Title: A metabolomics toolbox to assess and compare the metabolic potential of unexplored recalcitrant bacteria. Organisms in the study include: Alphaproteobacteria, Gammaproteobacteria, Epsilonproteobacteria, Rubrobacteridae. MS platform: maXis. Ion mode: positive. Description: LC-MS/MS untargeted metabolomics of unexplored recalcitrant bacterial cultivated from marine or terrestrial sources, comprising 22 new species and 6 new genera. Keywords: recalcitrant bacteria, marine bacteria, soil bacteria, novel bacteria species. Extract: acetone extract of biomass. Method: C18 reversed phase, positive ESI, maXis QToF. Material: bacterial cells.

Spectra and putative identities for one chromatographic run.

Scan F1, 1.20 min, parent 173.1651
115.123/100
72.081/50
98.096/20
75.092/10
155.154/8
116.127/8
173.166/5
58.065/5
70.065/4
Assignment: C9H21N2O+; most likely C9H20N2O as [M+H]+. No structure assigned.
Fragment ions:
  58.065 = C3H8N+
  70.065 = C4H8N+
  72.081 = C4H10N+
  75.092 = C3H11N2+ loss of C6H10O
  98.096 = C6H12N+ loss of C3H9NO
  115.123 = C6H15N2+ loss of C3H6O
  155.154 = C9H19N2+ loss of H2O
  173.166 = C9H21N2O+ precursor
Ranked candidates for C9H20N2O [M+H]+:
  0.20 CC(=O)CC(C)NCCCCN
  0.80 something else

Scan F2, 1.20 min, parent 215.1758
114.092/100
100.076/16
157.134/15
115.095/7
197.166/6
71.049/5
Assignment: C11H23N2O2+; most likely C11H22N2O2 as [M+H]+. No structure assigned.
Fragment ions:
  71.049 = C4H7O+
  100.076 = C5H10NO+
  114.092 = C6H12NO+
  157.134 = C8H17N2O+ loss of C3H6O

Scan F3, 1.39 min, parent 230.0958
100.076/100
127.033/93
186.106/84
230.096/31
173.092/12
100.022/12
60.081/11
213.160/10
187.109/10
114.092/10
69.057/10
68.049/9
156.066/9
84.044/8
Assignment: The ion is C9H16N3O2S+. Class: Carboxylic acids and derivatives.
Fragment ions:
  60.081 = C3H10N+
  68.049 = C4H6N+
  84.044 = C4H6NO+
  100.022 = C4H6NS+
  100.076 = C5H10NO+
  114.092 = C6H12NO+
  127.033 = C5H7N2S+
  186.106 = C8H16N3S+ loss of CO2
  230.096 = C9H16N3O2S+ precursor

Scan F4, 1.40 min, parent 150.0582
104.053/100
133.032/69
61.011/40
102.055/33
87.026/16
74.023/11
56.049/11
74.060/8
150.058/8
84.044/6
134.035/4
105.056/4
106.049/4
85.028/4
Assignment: Putatively Methionine (C5H11NO2S, [M+H]+): CSCCC(N)C(=O)O. Belongs to Carboxylic acids and derivatives.
Fragment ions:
  56.049 = C3H6N+ loss of C2H6O2S
  61.011 = C2H5S+ loss of C3H7NO2
  74.023 = C2H4NO2+ loss of C3H8S
  74.060 = C3H8NO+ loss of C2H4OS
  84.044 = C4H6NO+ loss of CH6OS
  85.028 = C4H5O2+ loss of CH7NS
  87.026 = C4H7S+ loss of CH5NO2
  102.055 = C4H8NO2+ loss of CH4S
  104.053 = C4H10NS+ loss of CH2O2
  133.032 = C5H9O2S+ loss of NH3
  150.058 = C5H12NO2S+ precursor

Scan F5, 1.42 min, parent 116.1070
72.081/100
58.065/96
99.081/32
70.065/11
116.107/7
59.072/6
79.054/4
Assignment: The ion is C6H14NO+.
Fragment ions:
  58.065 = C3H8N+ loss of C3H6O
  70.065 = C4H8N+ loss of C2H6O
  72.081 = C4H10N+ loss of C2H4O
  99.081 = C6H11O+ loss of NH3
  116.107 = C6H14NO+ precursor

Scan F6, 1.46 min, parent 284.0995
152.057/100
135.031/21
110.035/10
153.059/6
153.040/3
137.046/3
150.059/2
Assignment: C10H14N5O5+; most likely C10H13N5O5 as [M+H]+. No structure assigned. Class: Purine nucleosides.
Fragment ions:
  110.035 = C4H4N3O+
  135.031 = C5H3N4O+
  152.057 = C5H6N5O+
Ranked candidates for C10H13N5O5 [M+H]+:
  0.22 Guanosine, Nc1nc2c(ncn2C2OC(CO)C(O)C2O)c(=O)[nH]1
  0.78 something else

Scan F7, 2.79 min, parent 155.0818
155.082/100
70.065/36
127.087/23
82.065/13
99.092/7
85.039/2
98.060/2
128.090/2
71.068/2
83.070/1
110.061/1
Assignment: [M+H]+ of C7H10N2O2: Cyclo-prolylglycine, O=C1NCC(=O)N2CCCC12, or an isomer much like it. Class: Carboxylic acids and derivatives.
Fragment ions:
  70.065 = C4H8N+ loss of C3H3NO2
  82.065 = C5H8N+ loss of C2H3NO2
  85.039 = C3H5N2O+ loss of C4H6O
  98.060 = C5H8NO+ loss of C2H3NO
  99.092 = C5H11N2+ loss of C2O2
  127.087 = C6H11N2O+ loss of CO
  155.082 = C7H11N2O2+ precursor
Ranked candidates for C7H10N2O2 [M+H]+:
  0.92 Cyclo-prolylglycine, O=C1NCC(=O)N2CCCC12
  0.08 something else

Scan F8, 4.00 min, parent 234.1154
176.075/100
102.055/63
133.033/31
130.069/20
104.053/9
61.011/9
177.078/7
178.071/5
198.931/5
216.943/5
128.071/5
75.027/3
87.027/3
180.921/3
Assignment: C10H20NO3S+; most likely C10H19NO3S as [M+H]+. No structure assigned. Class: Carboxylic acids and derivatives.
Fragment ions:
  61.011 = C2H5S+
  102.055 = C4H8NO2+
  104.053 = C4H10NS+
  128.071 = C6H10NO2+
  130.069 = C6H12NS+
  133.033 = C5H9O2S+
  176.075 = C7H14NO2S+ loss of C3H6O
Ranked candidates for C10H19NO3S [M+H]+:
  0.38 CSCCC(NC(C)CC(C)=O)C(=O)O
  0.62 something else

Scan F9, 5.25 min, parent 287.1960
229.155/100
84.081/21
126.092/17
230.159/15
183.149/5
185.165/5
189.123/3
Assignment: C14H27N2O4+; most likely C14H26N2O4 as [M+H]+. No structure assigned. Class: Carboxylic acids and derivatives.
Fragment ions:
  84.081 = C5H10N+
  126.092 = C7H12NO+
  183.149 = C10H19N2O+
  185.165 = C10H21N2O+
  229.155 = C11H21N2O3+ loss of C3H6O

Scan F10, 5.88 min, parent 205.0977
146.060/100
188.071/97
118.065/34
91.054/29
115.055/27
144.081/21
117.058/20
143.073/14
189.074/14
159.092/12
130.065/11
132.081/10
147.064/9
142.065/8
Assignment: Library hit: Tryptophan; C11H12N2O2; [M+H]+; NC(Cc1c[nH]c2ccccc12)C(=O)O. (Indoles and derivatives).
Fragment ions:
  91.054 = C7H7+
  115.055 = C9H7+ loss of C2H6N2O2
  117.058 = C8H7N+•
  118.065 = C8H8N+ from *c1c[nH]c2ccccc12
  130.065 = C9H8N+ indolylmethyl (quinolinium)
  132.081 = C9H10N+ from *Cc1c[nH]c2ccccc12
  142.065 = C10H8N+ loss of CH5NO2
  143.073 = C10H9N+•
  144.081 = C10H10N+ loss of CH3NO2
  146.060 = C9H8NO+ loss of C2H5NO
  159.092 = C10H11N2+ tryptophan immonium
  188.071 = C11H10NO2+ loss of NH3

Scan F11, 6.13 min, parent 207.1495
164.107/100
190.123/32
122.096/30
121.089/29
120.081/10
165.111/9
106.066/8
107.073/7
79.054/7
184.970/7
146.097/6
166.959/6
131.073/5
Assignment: C12H19N2O+; most likely C12H18N2O as [M+H]+. No structure assigned. Class: Pyridines and derivatives.
Fragment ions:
  79.054 = C6H7+
  106.066 = C7H8N+
  120.081 = C8H10N+ loss of C4H9NO
  121.089 = C8H11N+•
  122.096 = C8H12N+ loss of C4H7NO
  146.097 = C10H12N+ loss of C2H7NO
  164.107 = C10H14NO+ loss of C2H5N
  190.123 = C12H16NO+ loss of NH3
Ranked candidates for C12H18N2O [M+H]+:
  0.33 4-amino-1-(5-ethyl-2-pyridinyl)pentan-2-one, CCc1ccc(CC(=O)CC(C)N)nc1
  0.67 something else

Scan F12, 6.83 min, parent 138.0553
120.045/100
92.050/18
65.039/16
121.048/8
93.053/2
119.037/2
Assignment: Putatively 2-Aminobenzoic acid (C7H7NO2, [M+H]+): C(=O)(O)c1ccccc1N. (Benzene and substituted derivatives).
Fragment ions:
  65.039 = C5H5+ loss of C2H3NO2
  92.050 = C6H6N+ loss of CH2O2
  120.045 = C7H6NO+ loss of H2O

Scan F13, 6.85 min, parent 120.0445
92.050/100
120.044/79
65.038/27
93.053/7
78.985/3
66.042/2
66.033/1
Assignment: The ion is C7H6NO+.
Fragment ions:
  65.038 = C5H5+ loss of C2HNO
  92.050 = C6H6N+ loss of CO
  120.044 = C7H6NO+ precursor

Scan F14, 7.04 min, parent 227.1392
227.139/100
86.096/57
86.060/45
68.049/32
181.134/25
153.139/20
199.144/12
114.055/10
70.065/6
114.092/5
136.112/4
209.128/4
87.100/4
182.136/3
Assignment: C11H19N2O3+; most likely C11H18N2O3 as [M+H]+. No structure assigned. Class: Carboxylic acids and derivatives.
Fragment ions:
  68.049 = C4H6N+
  70.065 = C4H8N+
  86.060 = C4H8NO+
  86.096 = C5H12N+
  114.055 = C5H8NO2+
  114.092 = C6H12NO+
  136.112 = C9H14N+ loss of C2H5NO3
  153.139 = C9H17N2+ loss of C2H2O3
  181.134 = C10H17N2O+ loss of CH2O2
  199.144 = C10H19N2O2+ loss of CO
  209.128 = C11H17N2O2+ loss of H2O
  227.139 = C11H19N2O3+ precursor
Ranked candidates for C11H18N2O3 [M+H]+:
  0.27 CC(C)CC1NC(=O)C2C(O)CCN2C1=O
  0.12 cyclo(L-Leu-L-4-Hyp), CC(C)CC1NC(=O)C2CC(O)CN2C1=O
  0.09 cyclo(2-Hydroxy-Pro-Leu), CC(C)CC1NC(=O)C2(O)CCCN2C1=O
  0.06 CCC(C)C1NC(=O)C2C(O)CCN2C1=O
  0.06 CC(C)CC1N=C(O)C2CCC(O)N2C1=O
  0.40 something else

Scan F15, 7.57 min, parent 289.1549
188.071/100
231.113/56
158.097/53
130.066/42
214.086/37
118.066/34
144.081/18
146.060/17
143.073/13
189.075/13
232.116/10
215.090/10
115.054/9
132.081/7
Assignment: C16H20N2O3, [M+H]+: CC(=O)CC(C)NC(Cc1c[nH]c2ccccc12)C(=O)O or an isomer (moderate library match).
Fragment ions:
  118.066 = C8H8N+
  130.066 = C9H8N+
  132.081 = C9H10N+
  143.073 = C10H9N+•
  144.081 = C10H10N+
  146.060 = C9H8NO+
  158.097 = C11H12N+
  188.071 = C11H10NO2+
  214.086 = C13H12NO2+ loss of C3H9NO
  231.113 = C13H15N2O2+ loss of C3H6O

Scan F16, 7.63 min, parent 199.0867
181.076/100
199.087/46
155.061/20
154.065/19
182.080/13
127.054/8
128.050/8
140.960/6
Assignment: C12H11N2O+; most likely C12H10N2O as [M+H]+. No structure assigned.
Fragment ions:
  127.054 = C10H7+ loss of C2H4N2O
  128.050 = C9H6N+ loss of C3H5NO
  154.065 = C11H8N+ loss of CH3NO
  155.061 = C10H7N2+ loss of C2H4O
  181.076 = C12H9N2+ loss of H2O
  199.087 = C12H11N2O+ precursor
Ranked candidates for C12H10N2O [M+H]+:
  0.19 OCc1nccc2c1[nH]c1ccccc12
  0.12 9H-pyrido[3,4-b]indol-3-ylmethanol, OCc1cc2c(cn1)[nH]c1ccccc12
  0.69 something else

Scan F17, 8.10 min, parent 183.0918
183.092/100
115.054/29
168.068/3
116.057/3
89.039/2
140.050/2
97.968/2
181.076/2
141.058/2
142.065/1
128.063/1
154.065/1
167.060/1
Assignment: Level 2: Harman | C12H10N2 | [M+H]+ | [nH]1c2ccccc2c2ccnc(C)c12. (Alkaloids and derivatives > Harmala alkaloids).
Fragment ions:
  89.039 = C7H5+ loss of C5H6N2
  115.054 = C9H7+ loss of C3H4N2
  140.050 = C10H6N+ loss of C2H5N
  142.065 = C10H8N+ loss of C2H3N
  154.065 = C11H8N+ loss of CH3N
  167.060 = C11H7N2+ loss of CH4
  168.068 = C11H8N2+•
  183.092 = C12H11N2+ precursor

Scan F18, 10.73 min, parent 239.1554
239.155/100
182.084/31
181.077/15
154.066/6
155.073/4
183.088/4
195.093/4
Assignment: The ion is C16H19N2+.
Fragment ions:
  155.073 = C11H9N+•
  181.077 = C12H9N2+ loss of C4H10
  182.084 = C12H10N2+•
  195.093 = C13H11N2+ loss of C3H8
  239.155 = C16H19N2+ precursor

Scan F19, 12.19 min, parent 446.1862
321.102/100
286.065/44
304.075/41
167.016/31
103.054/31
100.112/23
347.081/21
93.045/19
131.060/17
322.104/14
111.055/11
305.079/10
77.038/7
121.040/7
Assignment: C21H28N5O4S+; most likely C21H27N5O4S as [M+H]+. No structure assigned. Class: Benzene and substituted derivatives.
Fragment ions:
  77.038 = C6H5+
  93.045 = C5H5N2+
  100.112 = C6H14N+
  103.054 = C8H7+
  111.055 = C5H7N2O+
  121.040 = C6H5N2O+
  131.060 = C8H7N2+
  167.016 = C8H7O2S+
  286.065 = C14H12N3O2S+
  304.075 = C14H14N3O3S+
  321.102 = C14H17N4O3S+
  347.081 = C15H15N4O4S+ loss of C6H13N

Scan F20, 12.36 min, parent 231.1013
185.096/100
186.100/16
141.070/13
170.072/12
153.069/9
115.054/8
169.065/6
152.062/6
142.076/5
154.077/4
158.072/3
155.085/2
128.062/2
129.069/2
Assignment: C14H15O3+; most likely C14H14O3 as [M+H]+. No structure assigned. Class: Naphthalenes.
Fragment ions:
  115.054 = C9H7+
  141.070 = C11H9+ loss of C3H6O3
  153.069 = C12H9+ loss of C2H6O3
  169.065 = C12H9O+ loss of C2H6O2
  170.072 = C12H10O+•
  185.096 = C13H13O+ loss of CH2O2

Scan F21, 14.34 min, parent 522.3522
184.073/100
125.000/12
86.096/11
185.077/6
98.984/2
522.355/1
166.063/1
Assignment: The ion is C26H53NO7P+. Class: Glycerophospholipids.
Fragment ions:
  86.096 = C5H12N+
  125.000 = C2H6O4P+
  184.073 = C5H15NO4P+
  522.355 = C26H53NO7P+ precursor

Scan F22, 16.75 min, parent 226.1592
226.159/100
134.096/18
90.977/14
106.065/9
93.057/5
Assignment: The ion is C16H20N+.
Fragment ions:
  93.057 = C6H7N+•
  106.065 = C7H8N+
  134.096 = C9H12N+ loss of C7H8
  226.159 = C16H20N+ precursor

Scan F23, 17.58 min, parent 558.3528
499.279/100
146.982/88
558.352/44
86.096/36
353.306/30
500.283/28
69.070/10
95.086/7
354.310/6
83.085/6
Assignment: C27H54NNaO7P+; most likely C27H54NO7P as [M+Na]+. No structure assigned. Class: Glycerophospholipids.
Fragment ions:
  69.070 = C5H9+
  83.085 = C6H11+
  86.096 = C5H12N+
  95.086 = C7H11+
  146.982 = C2H5NaO4P+
  353.306 = C22H41O3+
  499.279 = C24H45NaO7P+ loss of C3H9N
  558.352 = C27H54NNaO7P+ precursor

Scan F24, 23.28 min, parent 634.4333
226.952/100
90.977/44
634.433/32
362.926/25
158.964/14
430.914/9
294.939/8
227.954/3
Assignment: Unknown.

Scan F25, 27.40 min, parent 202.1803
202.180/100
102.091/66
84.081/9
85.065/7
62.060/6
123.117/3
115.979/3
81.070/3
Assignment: [M+H]+ of 4-Hydroxy-1-(2-hydroxyethyl)-2,2,6,6-tetramethylpiperidine (C11H23NO2); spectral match. CC1(C)CC(O)CC(C)(C)N1CCO.
Fragment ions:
  62.060 = C2H8NO+
  81.070 = C6H9+
  84.081 = C5H10N+ tetrahydropyridinium (piperidine type)
  85.065 = C5H9O+
  102.091 = C5H12NO+
  123.117 = C9H15+ loss of C2H9NO2
  202.180 = C11H24NO2+ precursor
